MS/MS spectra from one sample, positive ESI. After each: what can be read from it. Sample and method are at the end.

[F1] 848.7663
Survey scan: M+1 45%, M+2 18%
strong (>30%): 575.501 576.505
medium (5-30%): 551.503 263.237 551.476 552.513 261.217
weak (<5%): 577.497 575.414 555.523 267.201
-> Main product ions: 575.501 C37H67O4+, 551.503 C35H67O4+, 263.237 C18H31O+. Composition C53H102NO6+; not identified further. tR 511 s. CE 20.

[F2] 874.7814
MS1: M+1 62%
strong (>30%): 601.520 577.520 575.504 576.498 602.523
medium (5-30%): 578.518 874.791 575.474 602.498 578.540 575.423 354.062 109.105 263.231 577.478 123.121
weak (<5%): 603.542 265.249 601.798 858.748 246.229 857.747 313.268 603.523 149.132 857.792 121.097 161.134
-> Peaks explained: 601.520 C39H69O4+, 577.520 C37H69O4+, 575.504 C37H67O4+. Composition C55H104NO6+; not identified further. tR 512 s. CE 20.

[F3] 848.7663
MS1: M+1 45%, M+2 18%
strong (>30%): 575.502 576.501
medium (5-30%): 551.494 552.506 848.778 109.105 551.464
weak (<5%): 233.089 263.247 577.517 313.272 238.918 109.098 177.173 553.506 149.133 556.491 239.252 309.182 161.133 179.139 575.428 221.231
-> Main product ions: 576.501 C36H66NO4+, 575.502 C37H67O4+. Composition C53H102NO6+; not identified further. Class: Glycerolipids. tR 512 s. CE 20.

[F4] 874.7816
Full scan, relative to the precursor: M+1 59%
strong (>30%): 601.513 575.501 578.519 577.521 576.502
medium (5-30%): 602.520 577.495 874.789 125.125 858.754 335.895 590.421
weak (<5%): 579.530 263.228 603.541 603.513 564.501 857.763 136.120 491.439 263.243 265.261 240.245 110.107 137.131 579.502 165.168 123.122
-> Peaks explained: 601.513 C39H69O4+, 575.501 C37H67O4+. Composition C55H104NO6+; not identified further. Class: Glycerolipids. tR 513 s. CE 20.

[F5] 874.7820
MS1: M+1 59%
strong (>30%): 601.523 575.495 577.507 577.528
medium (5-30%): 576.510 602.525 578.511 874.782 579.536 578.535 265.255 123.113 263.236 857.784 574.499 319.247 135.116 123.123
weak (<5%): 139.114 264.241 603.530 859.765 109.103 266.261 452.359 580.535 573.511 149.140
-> Composition C55H104NO6+; not identified further. tR 514 s. CE 20.

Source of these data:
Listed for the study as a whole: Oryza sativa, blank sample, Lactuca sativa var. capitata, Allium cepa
Mass spectrometer: Waters Xevo G2 Q-Tof
Sample: tissue: leaf, stem; growth med: soil (promix and vermiculite); cultivar: Coconut ice; organism: Helianthus annuus
Dataset: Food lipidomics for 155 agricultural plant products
